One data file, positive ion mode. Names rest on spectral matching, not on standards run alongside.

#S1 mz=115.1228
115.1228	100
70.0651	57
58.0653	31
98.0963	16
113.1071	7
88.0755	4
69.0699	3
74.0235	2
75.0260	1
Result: Ion formula C6H15N2+; adduct and structure open. RT = 80 s.
Fragment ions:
- m/z 58.0653 C3H8N+ (C3H7N lost)
- m/z 69.0699 C5H9+ (CH6N2 lost)
- m/z 70.0651 C4H8N+ (C2H7N lost)
- m/z 98.0963 C6H12N+ (NH3 lost)
- m/z 115.1228 precursor

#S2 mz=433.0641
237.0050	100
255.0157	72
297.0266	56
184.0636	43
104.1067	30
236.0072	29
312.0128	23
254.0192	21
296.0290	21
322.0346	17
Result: Unknown. RT = 87 s

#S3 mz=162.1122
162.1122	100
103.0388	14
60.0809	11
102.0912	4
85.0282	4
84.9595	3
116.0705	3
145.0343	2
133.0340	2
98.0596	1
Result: Ion formula C7H16NO3+; adduct and structure open. RT = 77 s.
Fragment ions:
- m/z 60.0809 C3H10N+ (C4H6O3 lost)
- m/z 85.0282 C4H5O2+ (C3H11NO lost)
- m/z 98.0596 C5H8NO+ (C2H8O2 lost)
- m/z 102.0912 C5H12NO+ (C2H4O2 lost)
- m/z 103.0388 C4H7O3+ (C3H9N lost)
- m/z 116.0705 C5H10NO2+ (C2H6O lost)
- m/z 162.1122 precursor

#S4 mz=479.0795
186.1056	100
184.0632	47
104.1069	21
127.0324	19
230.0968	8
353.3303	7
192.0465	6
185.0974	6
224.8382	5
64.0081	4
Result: Unknown. RT = 95 s

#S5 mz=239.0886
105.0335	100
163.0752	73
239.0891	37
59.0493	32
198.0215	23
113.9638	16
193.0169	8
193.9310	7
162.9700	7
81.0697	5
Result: Ion formula C10H16NaO5+; adduct and structure open. This ion alone may not settle the call. RT = 39 s.
Fragment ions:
- m/z 59.0493 C3H7O+ (C7H9NaO4 lost)
- m/z 81.0697 C6H9+ (C4H7NaO5 lost)
- m/z 105.0335 C7H5O+ (C3H11NaO4 lost)
- m/z 163.0752 C10H11O2+ (H5NaO3 lost)
- m/z 239.0891 precursor

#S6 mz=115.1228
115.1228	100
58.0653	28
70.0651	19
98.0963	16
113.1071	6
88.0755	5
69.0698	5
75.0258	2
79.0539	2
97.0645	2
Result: Ion formula C6H15N2+; adduct and structure open. RT = 91 s.
Fragment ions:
- m/z 58.0653 C3H8N+ (C3H7N lost)
- m/z 69.0698 C5H9+ (CH6N2 lost)
- m/z 70.0651 C4H8N+ (C2H7N lost)
- m/z 98.0963 C6H12N+ (NH3 lost)
- m/z 115.1228 precursor

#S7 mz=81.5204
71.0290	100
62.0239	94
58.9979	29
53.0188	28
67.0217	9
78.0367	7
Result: Unassigned. RT = 61 s

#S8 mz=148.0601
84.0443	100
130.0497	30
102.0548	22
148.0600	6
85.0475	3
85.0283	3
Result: Putatively glutamic acid (C5H9NO4, [M+H]+): NC(CCC(=O)O)C(=O)O. Belongs to Carboxylic acids and derivatives. RT = 85 s.
Fragment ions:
- m/z 84.0443 C4H6NO+ (CH2O2 + H2O lost)
- m/z 85.0283 C4H5O2+ (CH5NO2 lost)
- m/z 102.0548 C4H8NO2+ (CH2O2 lost)
- m/z 130.0497 C5H8NO3+ (H2O lost)
- m/z 148.0600 precursor

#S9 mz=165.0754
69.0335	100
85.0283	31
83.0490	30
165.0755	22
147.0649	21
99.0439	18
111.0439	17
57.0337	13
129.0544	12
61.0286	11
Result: Ion formula C6H13O5+; adduct and structure open. Class: Organooxygen compounds. May be an in-source fragment. RT = 88 s.
Fragment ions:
- m/z 57.0337 C3H5O+ (C3H8O4 lost)
- m/z 61.0286 C2H5O2+ (C4H8O3 lost)
- m/z 69.0335 C4H5O+ (C2H8O4 lost)
- m/z 83.0490 C5H7O+ (CH6O4 lost)
- m/z 85.0283 C4H5O2+ (C2H8O3 lost)
- m/z 99.0439 C5H7O2+ (CH6O3 lost)
- m/z 111.0439 C6H7O2+ (3 H2O lost)
- m/z 129.0544 C6H9O3+ (2 H2O lost)
- m/z 147.0649 C6H11O4+ (H2O lost)
- m/z 165.0755 precursor

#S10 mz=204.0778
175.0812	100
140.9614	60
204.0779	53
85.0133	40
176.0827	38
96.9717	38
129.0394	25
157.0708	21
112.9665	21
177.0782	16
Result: Not annotated. RT = 66 s

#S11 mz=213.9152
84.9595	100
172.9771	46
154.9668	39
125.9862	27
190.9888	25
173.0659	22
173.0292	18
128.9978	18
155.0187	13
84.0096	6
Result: No annotation. RT = 55 s

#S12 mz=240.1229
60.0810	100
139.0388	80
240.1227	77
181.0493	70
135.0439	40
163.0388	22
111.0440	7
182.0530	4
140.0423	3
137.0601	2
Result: Ion formula C12H18NO4+; adduct and structure open. Class: Carboxylic acids and derivatives. RT = 101 s.
Fragment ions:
- m/z 60.0810 C3H10N+ (C9H8O4 lost)
- m/z 111.0440 C6H7O2+ (C6H11NO2 lost)
- m/z 135.0439 C8H7O2+ (C4H11NO2 lost)
- m/z 139.0388 C7H7O3+ (C5H11NO lost)
- m/z 163.0388 C9H7O3+ (C3H11NO lost)
- m/z 181.0493 C9H9O4+ (C3H9N lost)
- m/z 240.1227 precursor

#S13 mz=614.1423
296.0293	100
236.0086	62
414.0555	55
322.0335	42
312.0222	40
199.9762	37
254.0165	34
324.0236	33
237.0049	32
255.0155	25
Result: No annotation. RT = 81 s

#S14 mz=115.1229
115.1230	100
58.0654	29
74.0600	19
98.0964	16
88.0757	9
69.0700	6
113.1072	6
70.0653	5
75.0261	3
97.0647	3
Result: Ion formula C6H15N2+; adduct and structure open. RT = 102 s.
Fragment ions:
- m/z 58.0654 C3H8N+ (C3H7N lost)
- m/z 69.0700 C5H9+ (CH6N2 lost)
- m/z 70.0653 C4H8N+ (C2H7N lost)
- m/z 98.0964 C6H12N+ (NH3 lost)
- m/z 115.1230 precursor

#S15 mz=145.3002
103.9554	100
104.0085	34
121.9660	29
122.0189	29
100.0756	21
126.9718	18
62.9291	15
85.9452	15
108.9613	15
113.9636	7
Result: Not annotated. RT = 37 s

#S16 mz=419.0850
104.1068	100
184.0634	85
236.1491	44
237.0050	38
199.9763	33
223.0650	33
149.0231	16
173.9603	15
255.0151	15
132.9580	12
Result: Unassigned. RT = 91 s

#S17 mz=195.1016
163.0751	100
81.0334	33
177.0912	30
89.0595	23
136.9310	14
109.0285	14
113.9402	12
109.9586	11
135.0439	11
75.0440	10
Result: Ion formula C11H15O3+; adduct and structure open. RT = 103 s.
Fragment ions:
- m/z 75.0440 C3H7O2+ (C8H8O lost)
- m/z 81.0334 C5H5O+ (C6H10O2 lost)
- m/z 109.0285 C6H5O2+ (C5H10O lost)
- m/z 135.0439 C8H7O2+ (C3H8O lost)
- m/z 163.0751 C10H11O2+ (CH4O lost)
- m/z 177.0912 C11H13O2+ (H2O lost)

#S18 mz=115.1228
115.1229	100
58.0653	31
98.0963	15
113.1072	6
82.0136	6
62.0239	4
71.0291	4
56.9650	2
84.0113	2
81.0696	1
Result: Ion formula C6H15N2+; adduct and structure open. RT = 59 s.
Fragment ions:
- m/z 58.0653 C3H8N+ (C3H7N lost)
- m/z 98.0963 C6H12N+ (NH3 lost)
- m/z 115.1229 precursor

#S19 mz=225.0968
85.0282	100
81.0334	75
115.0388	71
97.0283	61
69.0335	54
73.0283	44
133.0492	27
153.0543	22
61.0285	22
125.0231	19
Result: Likely formula C8H16O7 ([M+H]+, ion C8H17O7+). RT = 90 s.
Fragment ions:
- m/z 61.0285 C2H5O2+ (C6H12O5 lost)
- m/z 69.0335 C4H5O+ (C4H12O6 lost)
- m/z 73.0283 C3H5O2+ (C5H12O5 lost)
- m/z 81.0334 C5H5O+ (C3H12O6 lost)
- m/z 85.0282 C4H5O2+ (C4H12O5 lost)
- m/z 97.0283 C5H5O2+ (C3H12O5 lost)
- m/z 115.0388 C5H7O3+ (C3H10O4 lost)
- m/z 125.0231 C6H5O3+ (C2H12O4 lost)
- m/z 133.0492 C5H9O4+ (C3H8O3 lost)
- m/z 153.0543 C8H9O3+ (H8O4 lost)
Chance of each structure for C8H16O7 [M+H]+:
- 14% ethyl (2R,3S,4R,5R)-2,3,4,5,6-pentahydroxyhexanoate, CCOC(=O)C(O)C(O)C(O)C(O)CO (in silico)
- 3% 3-ethylperoxy-2,4,5,6-tetrahydroxyhexanal, CCOOC(C(O)C=O)C(O)C(O)CO
- 3% CCOCC(O)C(O)C(O)C(O)C(=O)O (in silico)
- 80% other

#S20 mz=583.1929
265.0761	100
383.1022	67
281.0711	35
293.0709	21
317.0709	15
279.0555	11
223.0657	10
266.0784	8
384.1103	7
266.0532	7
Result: Unknown. RT = 79 s

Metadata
Organisms in the study include: Aspergillaceae sp., Meruliaceae sp.
MS platform: Q Exactive Plus
Method: reverse phase LC-MS/MS, Q Exactive Plus
Extract: ethanol swab extract
Material: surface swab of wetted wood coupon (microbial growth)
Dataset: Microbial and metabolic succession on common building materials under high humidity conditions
Tags: metabolomics, built environment, wood
